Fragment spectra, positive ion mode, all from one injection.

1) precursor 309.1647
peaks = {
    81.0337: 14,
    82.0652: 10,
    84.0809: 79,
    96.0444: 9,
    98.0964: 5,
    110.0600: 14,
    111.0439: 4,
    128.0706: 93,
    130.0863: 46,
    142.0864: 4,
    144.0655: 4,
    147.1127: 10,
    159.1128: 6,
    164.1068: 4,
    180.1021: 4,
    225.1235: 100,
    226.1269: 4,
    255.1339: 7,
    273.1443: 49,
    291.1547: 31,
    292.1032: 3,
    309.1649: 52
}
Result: Losses: H4O2 (two waters) to 273.1443. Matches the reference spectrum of fructosyl-lysine. Formula C12H24N2O7, ion [M+H]+, structure NC(CCCCNCC(=O)C(O)C(O)C(O)CO)C(=O)O. RT 15 s.

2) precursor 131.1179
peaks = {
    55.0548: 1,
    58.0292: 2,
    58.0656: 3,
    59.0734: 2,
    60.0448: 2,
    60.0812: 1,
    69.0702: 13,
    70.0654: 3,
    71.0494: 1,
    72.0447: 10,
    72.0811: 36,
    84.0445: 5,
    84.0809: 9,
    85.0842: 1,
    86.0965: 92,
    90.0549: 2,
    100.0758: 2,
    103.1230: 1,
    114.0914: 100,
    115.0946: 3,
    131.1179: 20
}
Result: Peaks explained: 114.0914 C6H12NO+, 86.0965 C5H12N+, 72.0811 C4H10N+. The ion is C6H15N2O+. RT 16 s.
Structure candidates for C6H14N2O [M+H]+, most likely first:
N-acetylputrescine, CC(=O)NCCCCN (18%)
N-(5-aminopentyl)formamide, NCCCCCNC=O (4%)
none of these (78%)

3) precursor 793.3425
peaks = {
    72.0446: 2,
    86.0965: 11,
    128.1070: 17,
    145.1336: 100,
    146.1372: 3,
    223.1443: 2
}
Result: Unassigned. RT 21 s.

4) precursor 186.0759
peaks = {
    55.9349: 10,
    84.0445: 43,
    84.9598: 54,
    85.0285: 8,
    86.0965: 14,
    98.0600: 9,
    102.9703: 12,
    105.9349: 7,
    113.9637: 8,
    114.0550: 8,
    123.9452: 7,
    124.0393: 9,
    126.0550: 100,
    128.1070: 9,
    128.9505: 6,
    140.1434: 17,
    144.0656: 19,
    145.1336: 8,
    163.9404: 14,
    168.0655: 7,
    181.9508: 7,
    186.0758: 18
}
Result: Main product ions: 144.0656 C6H10NO3+, 126.0550 C6H8NO2+, 124.0393 C6H6NO2+, 98.0600 C5H8NO+, 86.0965 C5H12N+, 84.0445 C4H6NO+. The ion is C8H12NO4+. RT 10 s.
Structure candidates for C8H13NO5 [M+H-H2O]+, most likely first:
CC(=O)NC1C2OCC(O2)C(O)C1O (17%)
none of these (83%)

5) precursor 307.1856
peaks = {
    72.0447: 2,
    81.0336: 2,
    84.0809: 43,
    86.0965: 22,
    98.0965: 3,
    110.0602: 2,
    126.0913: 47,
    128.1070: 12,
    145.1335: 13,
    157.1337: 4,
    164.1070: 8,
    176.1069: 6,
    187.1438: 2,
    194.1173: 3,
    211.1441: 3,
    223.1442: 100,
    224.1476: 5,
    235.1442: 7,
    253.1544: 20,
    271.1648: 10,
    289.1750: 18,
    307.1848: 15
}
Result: Fragment formulas: 223.1442 C12H19N2O2+, 126.0913 C7H12NO+. Likely formula C13H26N2O6 ([M+H]+, ion C13H27N2O6+). RT 20 s.
Structure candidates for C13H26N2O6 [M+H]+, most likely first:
CC(=O)NCCCCCNCC(=O)C(O)C(O)C(O)CO (in silico) (18%)
CC(=O)NCCCCCNCC1(O)OC(CO)C(O)C1O (in silico) (3%)
none of these (79%)

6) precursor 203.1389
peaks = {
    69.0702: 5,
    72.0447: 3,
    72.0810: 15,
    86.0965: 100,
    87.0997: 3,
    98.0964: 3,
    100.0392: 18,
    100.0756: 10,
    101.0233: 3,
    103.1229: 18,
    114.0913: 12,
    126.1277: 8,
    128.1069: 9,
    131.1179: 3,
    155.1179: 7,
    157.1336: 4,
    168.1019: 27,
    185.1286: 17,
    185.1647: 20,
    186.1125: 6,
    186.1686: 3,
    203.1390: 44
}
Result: Likely formula C9H18N2O3 ([M+H]+, ion C9H19N2O3+). RT 17 s.
Structure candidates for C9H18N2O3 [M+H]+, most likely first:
4-(5-aminopentylamino)-4-oxobutanoic acid, NCCCCCNC(=O)CCC(=O)O (in silico) (19%)
none of these (81%)

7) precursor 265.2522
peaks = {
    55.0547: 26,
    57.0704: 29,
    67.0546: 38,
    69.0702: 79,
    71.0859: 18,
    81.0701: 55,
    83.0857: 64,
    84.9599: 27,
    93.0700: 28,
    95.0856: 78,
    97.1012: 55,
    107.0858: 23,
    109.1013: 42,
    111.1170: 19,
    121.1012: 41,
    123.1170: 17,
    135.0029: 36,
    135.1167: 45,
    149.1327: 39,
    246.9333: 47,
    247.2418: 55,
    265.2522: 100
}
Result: Assigned ions: 95.0856 C7H11+, 83.0857 C6H11+, 69.0702 C5H9+. The ion is C18H33O+. Class: Fatty Acyls. RT 8 s.

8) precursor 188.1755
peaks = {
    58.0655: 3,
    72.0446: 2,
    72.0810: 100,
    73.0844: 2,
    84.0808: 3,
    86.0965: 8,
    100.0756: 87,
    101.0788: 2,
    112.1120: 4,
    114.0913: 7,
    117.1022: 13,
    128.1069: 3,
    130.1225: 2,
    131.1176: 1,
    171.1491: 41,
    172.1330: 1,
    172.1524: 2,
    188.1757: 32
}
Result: Main product ions: 171.1491 C9H19N2O+, 117.1022 C5H13N2O+, 100.0756 C5H10NO+, 72.0810 C4H10N+. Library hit: N1-Acetylspermidine; C9H21N3O; [M+H]+; CC(=O)NCCCNCCCCN. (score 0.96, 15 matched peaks). RT 18 s.

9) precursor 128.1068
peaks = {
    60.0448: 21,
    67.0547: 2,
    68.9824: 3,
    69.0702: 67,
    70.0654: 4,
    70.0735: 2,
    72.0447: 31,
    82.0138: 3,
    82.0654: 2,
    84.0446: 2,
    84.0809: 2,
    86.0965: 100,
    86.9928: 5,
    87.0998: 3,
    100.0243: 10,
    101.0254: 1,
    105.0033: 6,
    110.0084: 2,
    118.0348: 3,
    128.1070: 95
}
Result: Fragments: 86.0965 C5H12N+, 72.0447 C3H6NO+, 69.0702 C5H9+, 60.0448 C2H6NO+. The ion is C7H14NO+. RT 15 s.
Structure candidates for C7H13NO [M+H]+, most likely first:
N-pent-4-enylacetamide, C=CCCCNC(C)=O (10%)
N-[(E)-pent-2-en-2-yl]acetamide, CCC=C(C)NC(C)=O (3%)
none of these (87%)

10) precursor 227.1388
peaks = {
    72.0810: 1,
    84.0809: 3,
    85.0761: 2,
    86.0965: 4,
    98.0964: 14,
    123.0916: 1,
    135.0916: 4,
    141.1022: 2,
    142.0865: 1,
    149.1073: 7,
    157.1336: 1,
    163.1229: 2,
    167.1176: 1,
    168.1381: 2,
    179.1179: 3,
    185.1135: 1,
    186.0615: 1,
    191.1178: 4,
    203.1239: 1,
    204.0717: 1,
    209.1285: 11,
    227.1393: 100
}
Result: Assigned ions: 209.1285 C11H17N2O2+, 191.1178 C11H15N2O+, 149.1073 C9H13N2+, 98.0964 C6H12N+. Likely formula C11H18N2O3 ([M+H]+, ion C11H19N2O3+). RT 17 s.

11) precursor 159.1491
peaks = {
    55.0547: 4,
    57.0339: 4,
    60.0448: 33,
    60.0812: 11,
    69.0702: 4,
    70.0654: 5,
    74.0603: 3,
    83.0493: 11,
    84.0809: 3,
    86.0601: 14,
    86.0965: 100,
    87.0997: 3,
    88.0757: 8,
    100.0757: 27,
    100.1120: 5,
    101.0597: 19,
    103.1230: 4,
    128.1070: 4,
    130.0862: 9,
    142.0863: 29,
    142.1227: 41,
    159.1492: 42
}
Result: The precursor loses H3N (ammonia) to 142.1227. Putatively C3:0 Cadaverine (C8H18N2O, [M+H]+): CCC(=O)NCCCCCN. RT 19 s.

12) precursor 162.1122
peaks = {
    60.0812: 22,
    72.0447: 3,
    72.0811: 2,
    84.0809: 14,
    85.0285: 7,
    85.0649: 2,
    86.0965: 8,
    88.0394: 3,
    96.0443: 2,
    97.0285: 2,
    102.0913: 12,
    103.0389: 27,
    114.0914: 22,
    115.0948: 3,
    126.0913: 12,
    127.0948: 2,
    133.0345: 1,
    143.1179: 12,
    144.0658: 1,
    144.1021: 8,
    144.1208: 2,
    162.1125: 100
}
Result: Fragments: 114.0914 C6H12NO+, 103.0389 C4H7O3+, 84.0809 C5H10N+, 60.0812 C3H10N+. The ion is C7H16NO3+. RT 18 s.

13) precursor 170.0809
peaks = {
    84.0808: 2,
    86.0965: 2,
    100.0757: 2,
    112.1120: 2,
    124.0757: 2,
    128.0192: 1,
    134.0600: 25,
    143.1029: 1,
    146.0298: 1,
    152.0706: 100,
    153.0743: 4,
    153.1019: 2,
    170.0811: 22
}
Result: Fragments: 152.0706 C8H10NO2+, 134.0600 C8H8NO+. The ion is C8H12NO3+. Class: Pyridines and derivatives. RT 19 s.

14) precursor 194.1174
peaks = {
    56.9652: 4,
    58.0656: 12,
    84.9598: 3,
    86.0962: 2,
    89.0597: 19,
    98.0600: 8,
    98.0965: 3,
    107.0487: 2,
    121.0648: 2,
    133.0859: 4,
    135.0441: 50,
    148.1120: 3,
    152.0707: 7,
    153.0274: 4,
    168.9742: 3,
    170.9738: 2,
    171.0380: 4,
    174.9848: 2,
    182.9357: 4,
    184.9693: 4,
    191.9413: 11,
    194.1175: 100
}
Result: Peaks explained: 135.0441 C8H7O2+, 98.0600 C5H8NO+, 58.0656 C3H8N+. The ion is C11H16NO2+. RT 7 s.
Structure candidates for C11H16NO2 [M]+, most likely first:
(4-carboxyphenyl)methyl-trimethylazanium, C[N+](C)(C)Cc1ccc(C(=O)O)cc1 (27%)
none of these (73%)

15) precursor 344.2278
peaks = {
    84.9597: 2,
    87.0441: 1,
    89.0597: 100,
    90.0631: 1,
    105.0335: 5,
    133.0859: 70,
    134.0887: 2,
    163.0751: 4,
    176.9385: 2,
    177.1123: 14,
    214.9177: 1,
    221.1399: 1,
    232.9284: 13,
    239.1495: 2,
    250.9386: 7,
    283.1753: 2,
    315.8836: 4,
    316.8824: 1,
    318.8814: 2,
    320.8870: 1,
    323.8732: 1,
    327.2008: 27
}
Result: Main product ions: 327.2008 C14H31O8+, 177.1123 C8H17O4+, 105.0335 C7H5O+, 89.0597 C4H9O2+. C14H30O8, seen as [M+NH4]+; assigned to heptaethylene glycol, OCCOCCOCCOCCOCCOCCOCCO. RT 13 s.
Structure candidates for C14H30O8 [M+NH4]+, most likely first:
heptaethylene glycol, OCCOCCOCCOCCOCCOCCOCCO (95%)
none of these (5%)

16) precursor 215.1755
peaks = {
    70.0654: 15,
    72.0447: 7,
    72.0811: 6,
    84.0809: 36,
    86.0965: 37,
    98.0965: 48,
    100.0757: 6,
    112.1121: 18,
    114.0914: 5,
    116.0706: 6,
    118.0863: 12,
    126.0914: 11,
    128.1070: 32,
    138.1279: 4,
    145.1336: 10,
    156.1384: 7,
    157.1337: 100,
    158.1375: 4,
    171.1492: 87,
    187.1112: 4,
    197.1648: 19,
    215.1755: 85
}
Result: Likely formula C11H22N2O2 ([M+H]+, ion C11H23N2O2+). RT 16 s.

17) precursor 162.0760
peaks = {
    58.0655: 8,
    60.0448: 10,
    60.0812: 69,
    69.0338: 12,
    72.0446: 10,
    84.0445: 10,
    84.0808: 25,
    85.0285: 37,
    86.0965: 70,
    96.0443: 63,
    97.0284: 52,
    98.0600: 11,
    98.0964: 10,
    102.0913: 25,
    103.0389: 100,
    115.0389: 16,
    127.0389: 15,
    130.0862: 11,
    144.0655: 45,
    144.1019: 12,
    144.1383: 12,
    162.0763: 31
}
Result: Fragment formulas: 103.0389 C4H7O3+, 97.0284 C5H5O2+, 96.0443 C5H6NO+, 60.0812 C3H10N+. The ion is C6H12NO4+. RT 15 s.

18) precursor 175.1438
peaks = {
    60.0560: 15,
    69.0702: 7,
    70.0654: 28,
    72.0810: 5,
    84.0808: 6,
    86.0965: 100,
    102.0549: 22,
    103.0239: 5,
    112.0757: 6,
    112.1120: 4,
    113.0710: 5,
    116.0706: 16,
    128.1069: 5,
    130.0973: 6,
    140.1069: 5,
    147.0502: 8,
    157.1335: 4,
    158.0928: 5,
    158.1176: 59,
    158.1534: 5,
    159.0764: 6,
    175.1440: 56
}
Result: Peaks explained: 158.1176 C8H16NO2+, 116.0706 C5H10NO2+, 102.0549 C4H8NO2+, 86.0965 C5H12N+, 70.0654 C4H8N+, 69.0702 C5H9+. Likely formula C8H18N2O2 ([M+H]+, ion C8H19N2O2+). RT 18 s.

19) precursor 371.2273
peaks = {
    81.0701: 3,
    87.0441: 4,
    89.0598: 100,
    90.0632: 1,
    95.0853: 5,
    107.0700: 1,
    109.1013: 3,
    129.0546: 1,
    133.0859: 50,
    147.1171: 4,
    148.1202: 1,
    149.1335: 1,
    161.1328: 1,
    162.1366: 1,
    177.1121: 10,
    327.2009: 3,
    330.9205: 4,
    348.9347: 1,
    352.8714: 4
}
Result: Fragments: 177.1121 C8H17O4+, 95.0853 C7H11+, 89.0598 C4H9O2+. C16H34O9, seen as [M+H]+; assigned to Octaethylene glycol, OCCOCCOCCOCCOCCOCCOCCOCCO. RT 13 s.
Structure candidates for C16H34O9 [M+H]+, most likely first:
Octaethylene glycol, OCCOCCOCCOCCOCCOCCOCCOCCO (91%)
none of these (9%)

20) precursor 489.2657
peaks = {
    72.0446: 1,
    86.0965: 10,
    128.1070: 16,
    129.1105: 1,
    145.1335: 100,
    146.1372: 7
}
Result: No confident match or formula. RT 20 s.

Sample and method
Organism or sample type: Homo sapiens
Instrument: Q Exactive
Study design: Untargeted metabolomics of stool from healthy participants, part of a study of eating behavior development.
Sample: extract: ethanol-water (9:1); material: stool; method: C18 RP-UHPLC, Q Exactive, positive mode; clinical group: healthy
Data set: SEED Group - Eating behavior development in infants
